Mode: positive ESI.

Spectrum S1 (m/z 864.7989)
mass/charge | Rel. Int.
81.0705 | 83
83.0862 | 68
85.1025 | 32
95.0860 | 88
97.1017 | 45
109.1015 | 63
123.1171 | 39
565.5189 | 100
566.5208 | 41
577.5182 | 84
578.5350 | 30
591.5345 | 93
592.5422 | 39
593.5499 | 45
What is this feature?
[M+NH4]+ of TG 51:1, C54H102O6 (rule-based lipid annotation). Sum composition; the individual chains are not resolved. RT 6.1 min.

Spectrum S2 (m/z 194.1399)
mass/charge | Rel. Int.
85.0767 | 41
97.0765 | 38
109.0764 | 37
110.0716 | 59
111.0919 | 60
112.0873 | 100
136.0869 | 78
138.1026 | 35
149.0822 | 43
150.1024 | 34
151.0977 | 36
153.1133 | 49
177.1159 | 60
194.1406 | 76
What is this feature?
The ion is C9H16N5+. Estimated probability 0.99. RT 6.8 min.

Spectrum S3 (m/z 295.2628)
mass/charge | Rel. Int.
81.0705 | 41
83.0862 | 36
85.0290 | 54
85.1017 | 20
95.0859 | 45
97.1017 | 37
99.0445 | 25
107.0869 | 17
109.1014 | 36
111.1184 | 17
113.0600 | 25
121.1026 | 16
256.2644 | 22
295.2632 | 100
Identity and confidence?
The ion is C19H35O2+. Estimated probability 1.00. RT 5.8 min.

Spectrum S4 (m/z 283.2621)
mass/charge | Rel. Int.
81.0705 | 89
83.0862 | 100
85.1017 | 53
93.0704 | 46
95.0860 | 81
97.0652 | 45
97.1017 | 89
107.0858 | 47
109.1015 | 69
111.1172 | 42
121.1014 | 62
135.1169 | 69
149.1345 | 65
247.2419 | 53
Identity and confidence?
Level 3: C18H34O2 | [M+H]+ | FA 18:1 or isomer. The chain is known only by its carbons and double bonds. Compound class: fatty acid. RT 5.4 min.

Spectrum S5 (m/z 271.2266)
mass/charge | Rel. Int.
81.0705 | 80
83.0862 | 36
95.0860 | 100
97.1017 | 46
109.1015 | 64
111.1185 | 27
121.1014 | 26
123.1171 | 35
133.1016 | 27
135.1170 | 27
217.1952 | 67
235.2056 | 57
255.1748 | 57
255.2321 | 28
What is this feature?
Ion C16H31O3+, likely [M+H]+ of C16H30O3; structure open. Estimated probability 0.93. RT 5.4 min.

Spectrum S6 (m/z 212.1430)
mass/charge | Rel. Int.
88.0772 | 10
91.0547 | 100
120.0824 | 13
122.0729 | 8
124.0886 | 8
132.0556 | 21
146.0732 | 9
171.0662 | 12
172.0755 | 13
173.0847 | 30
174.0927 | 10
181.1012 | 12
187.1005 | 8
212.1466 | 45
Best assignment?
The ion is C15H18N+. Estimated probability 0.96. RT 7.2 min.

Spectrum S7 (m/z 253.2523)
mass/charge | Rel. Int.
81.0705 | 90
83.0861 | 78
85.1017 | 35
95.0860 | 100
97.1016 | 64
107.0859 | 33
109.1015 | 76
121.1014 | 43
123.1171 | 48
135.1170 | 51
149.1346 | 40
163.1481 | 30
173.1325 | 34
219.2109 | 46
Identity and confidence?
The ion is C17H33O+. Estimated probability 1.00. RT 5.5 min.

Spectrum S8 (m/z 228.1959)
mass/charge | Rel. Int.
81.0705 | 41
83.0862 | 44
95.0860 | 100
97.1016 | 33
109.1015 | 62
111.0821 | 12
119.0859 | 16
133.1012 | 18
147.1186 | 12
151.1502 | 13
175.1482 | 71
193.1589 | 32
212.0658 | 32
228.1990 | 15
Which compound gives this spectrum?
The ion is C13H26NO2+. Likely class: Fatty Acyls. Estimated probability 1.00. RT 4.1 min.

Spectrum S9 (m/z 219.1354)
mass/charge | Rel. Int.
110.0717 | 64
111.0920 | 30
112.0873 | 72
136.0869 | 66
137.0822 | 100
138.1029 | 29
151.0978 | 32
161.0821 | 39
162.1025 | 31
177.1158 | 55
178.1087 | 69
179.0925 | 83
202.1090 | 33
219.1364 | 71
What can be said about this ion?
The ion is C10H15N6+. Estimated probability 0.97. RT 7.0 min.

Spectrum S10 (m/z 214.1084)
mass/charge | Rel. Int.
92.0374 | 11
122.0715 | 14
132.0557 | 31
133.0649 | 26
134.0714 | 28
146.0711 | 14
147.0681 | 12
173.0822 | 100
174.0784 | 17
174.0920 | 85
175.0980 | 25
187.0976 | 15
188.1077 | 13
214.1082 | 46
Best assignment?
The ion is C11H12N5+. Estimated probability 0.96. RT 7.0 min.

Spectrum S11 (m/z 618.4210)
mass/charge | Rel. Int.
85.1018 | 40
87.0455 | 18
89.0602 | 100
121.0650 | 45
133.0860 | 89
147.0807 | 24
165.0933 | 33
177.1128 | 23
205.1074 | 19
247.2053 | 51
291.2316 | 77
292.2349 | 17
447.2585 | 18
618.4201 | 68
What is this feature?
Ion C32H60NO10+, likely [M+NH4]+ of C32H56O10; structure open. Estimated probability 0.98. RT 5.6 min.
Candidates for C32H56O10 [M+NH4]+, with the chance of each: CCCCCCCCCc1ccc(OCCOCCOCCOCCOCCOCCOCCOCCC(=O)O)cc1 30% | CCCCCCCCCc1ccc(OCCOCCOCCOCCOCCOCCOCCOCC(=O)OC)cc1 3% | something else 67%

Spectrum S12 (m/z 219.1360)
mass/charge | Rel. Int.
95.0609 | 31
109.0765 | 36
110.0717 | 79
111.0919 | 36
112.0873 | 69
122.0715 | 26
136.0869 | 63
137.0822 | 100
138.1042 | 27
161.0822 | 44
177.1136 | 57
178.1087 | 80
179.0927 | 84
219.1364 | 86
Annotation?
The ion is C10H15N6+. Estimated probability 0.97. RT 6.4 min.

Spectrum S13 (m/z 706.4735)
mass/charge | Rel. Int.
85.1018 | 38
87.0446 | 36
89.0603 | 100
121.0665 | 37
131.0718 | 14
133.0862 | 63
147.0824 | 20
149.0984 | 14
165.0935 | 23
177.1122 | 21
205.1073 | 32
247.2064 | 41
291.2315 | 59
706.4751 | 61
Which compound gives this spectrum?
Ion C36H68NO12+, likely [M+NH4]+ of C36H64O12; structure open. Estimated probability 0.93. RT 5.6 min.
Candidates for C36H64O12 [M+NH4]+, with the chance of each: CCCCCCCCCc1ccc(OCCOCCOCCOCCOCCOCCOCCOCCOCCOCCC(=O)O)cc1 25% | CCCCCCCCCc1ccc(OCCOCCOCCOCCOCCOCCOCCOCCOCCOCC(=O)OC)cc1 4% | something else 71%

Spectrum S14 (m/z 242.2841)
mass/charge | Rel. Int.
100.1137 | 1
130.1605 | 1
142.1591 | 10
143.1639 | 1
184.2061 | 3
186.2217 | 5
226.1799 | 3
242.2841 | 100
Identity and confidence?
Tetrabutylammonium, CCCC[N+](CCCC)(CCCC)CCCC; C16H36N, [M]+. No standard was run. Likely class: Organonitrogen compounds. Estimated probability 0.95. RT 4.0 min.
Candidates for C16H36N [M]+, with the chance of each: Tetrabutylammonium, CCCC[N+](CCCC)(CCCC)CCCC 95% | something else 5%

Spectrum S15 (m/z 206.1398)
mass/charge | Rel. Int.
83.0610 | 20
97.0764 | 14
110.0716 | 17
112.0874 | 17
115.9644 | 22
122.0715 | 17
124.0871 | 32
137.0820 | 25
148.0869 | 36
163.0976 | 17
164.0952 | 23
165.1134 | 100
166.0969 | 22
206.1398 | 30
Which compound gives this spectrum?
The ion is C10H16N5+. This ion alone may not settle the call. Estimated probability 0.97. RT 5.9 min.

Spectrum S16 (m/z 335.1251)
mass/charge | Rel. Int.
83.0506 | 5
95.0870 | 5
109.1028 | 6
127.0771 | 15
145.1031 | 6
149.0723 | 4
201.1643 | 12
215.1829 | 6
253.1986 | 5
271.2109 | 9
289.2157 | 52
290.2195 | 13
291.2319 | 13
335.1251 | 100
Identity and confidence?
No confident match or formula. RT 5.4 min.

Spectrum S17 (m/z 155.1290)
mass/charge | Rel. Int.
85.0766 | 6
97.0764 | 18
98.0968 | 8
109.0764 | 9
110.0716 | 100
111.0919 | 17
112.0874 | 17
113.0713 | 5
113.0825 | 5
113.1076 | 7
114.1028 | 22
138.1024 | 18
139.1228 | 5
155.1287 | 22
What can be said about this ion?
Ion C7H15N4+, likely [M+H]+ of C7H14N4; structure open. Estimated probability 0.70. RT 7.6 min.

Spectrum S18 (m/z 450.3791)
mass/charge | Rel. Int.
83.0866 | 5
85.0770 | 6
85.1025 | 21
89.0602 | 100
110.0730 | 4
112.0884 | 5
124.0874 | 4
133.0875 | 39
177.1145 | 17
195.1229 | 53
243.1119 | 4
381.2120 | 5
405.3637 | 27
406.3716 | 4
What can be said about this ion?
Ion C24H52NO6+, likely [M+NH4]+ of C24H48O6; structure open. Estimated probability 0.94. RT 6.0 min.

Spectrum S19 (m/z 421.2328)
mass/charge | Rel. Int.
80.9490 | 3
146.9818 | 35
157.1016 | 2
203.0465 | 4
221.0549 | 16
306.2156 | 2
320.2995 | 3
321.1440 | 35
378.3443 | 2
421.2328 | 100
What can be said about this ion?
Ion C18H39NaO7P+, likely [M+Na]+ of C18H39O7P; structure open. Likely class: Organic phosphoric acids and derivatives. Estimated probability 1.00. RT 5.3 min.
Candidates for C18H39O7P [M+Na]+, with the chance of each: Tri(butoxyethyl)phosphate, CCCCOCCOP(=O)(OCCOCCCC)OCCOCCCC 17% | something else 83%

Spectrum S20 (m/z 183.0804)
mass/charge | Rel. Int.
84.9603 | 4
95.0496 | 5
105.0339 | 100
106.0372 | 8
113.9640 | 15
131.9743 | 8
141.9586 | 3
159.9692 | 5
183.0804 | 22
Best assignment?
Benzophenone, O=C(c1ccccc1)c1ccccc1; C13H10O, [M+H]+. No standard was run. Likely class: Benzene and substituted derivatives. Estimated probability 0.96. RT 4.8 min.
Candidates for C13H10O [M+H]+, with the chance of each: Benzophenone, O=C(c1ccccc1)c1ccccc1 96% | something else 4%

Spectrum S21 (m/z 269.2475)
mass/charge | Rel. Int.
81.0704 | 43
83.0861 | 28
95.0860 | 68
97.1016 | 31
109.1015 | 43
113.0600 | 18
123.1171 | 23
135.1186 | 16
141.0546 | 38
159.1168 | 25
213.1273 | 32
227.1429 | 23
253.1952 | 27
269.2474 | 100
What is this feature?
The ion is C17H33O2+. Estimated probability 0.99. RT 5.5 min.

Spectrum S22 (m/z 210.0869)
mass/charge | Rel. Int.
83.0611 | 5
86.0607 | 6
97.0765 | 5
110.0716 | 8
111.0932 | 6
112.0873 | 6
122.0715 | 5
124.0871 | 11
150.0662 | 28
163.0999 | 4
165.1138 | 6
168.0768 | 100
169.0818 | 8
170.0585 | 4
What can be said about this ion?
Ion formula probably C9H12N3O3+. Estimated probability 0.85. RT 6.0 min.

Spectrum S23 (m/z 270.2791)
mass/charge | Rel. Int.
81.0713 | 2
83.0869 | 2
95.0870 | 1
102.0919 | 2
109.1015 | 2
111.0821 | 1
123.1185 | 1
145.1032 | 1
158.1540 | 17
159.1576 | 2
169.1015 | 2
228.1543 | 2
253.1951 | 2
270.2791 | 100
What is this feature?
Ion C17H36NO+, likely [M+H]+ of C17H35NO; structure open. Estimated probability 0.92. RT 5.7 min.
Candidates for C17H35NO [M+H]+, with the chance of each: N-octylnonanamide, CCCCCCCCNC(=O)CCCCCCCC 21% | N-dodecylpentanamide, CCCCCCCCCCCCNC(=O)CCCC 6% | something else 73%

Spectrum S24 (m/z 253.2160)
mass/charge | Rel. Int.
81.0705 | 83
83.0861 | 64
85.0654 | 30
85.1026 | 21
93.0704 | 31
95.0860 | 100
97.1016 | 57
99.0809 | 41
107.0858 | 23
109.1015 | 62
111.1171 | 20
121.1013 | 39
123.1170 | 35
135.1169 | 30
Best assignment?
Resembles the [M+H]+ spectrum of FA 20:2 (m/z 309.2788); the precursor differs by -C4H8. Likely C16H28O2, observed as [M+H]+. Probably C4H8 fewer (shorter chain); the site is not known. The formula is firmer than the structure. RT 5.3 min.

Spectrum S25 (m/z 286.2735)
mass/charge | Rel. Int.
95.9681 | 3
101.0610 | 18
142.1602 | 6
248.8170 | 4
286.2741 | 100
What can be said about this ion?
The ion is C17H36NO2+. Estimated probability 0.91. RT 3.5 min.

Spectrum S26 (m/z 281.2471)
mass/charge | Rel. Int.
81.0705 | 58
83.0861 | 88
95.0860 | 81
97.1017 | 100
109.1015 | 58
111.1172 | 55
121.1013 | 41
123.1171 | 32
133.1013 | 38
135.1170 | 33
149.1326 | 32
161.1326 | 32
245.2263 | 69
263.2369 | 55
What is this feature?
The ion is C18H33O2+. Likely class: Fatty Acyls. Estimated probability 1.00. RT 5.4 min.

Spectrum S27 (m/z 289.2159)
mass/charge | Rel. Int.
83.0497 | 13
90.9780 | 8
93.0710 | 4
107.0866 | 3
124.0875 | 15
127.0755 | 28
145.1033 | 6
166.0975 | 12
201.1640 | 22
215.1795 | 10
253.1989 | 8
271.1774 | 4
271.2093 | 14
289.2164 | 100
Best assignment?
The ion is C19H29O2+. Estimated probability 0.94. RT 5.1 min.

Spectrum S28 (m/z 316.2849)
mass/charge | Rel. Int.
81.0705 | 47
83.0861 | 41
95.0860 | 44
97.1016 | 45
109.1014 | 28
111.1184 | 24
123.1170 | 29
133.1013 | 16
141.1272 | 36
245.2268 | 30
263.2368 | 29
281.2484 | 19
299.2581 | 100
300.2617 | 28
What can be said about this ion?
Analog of Heptadecanoyl Ethanolamide (CCCCCCCCCCCCCCCCC(=O)NCCO); mass difference +1.9793, +O -CH2. Ion C18H38NO3+, neutral C18H37NO3. The scaffold is a hypothesis. RT 5.5 min.

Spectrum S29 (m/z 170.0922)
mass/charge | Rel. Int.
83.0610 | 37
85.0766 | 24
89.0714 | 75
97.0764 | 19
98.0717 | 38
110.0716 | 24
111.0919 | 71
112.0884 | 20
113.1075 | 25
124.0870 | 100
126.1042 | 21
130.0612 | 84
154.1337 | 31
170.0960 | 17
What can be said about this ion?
Ion C7H12N3O2+, likely [M+H]+ of C7H11N3O2; structure open. Estimated probability 0.82. RT 7.6 min.

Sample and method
Source given for the study: environmental samples
Acquired on: Q Exactive
Study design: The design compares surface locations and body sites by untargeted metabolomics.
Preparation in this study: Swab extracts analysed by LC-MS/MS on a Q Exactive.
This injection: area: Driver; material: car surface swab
Data set: MS Human habitat Group 3
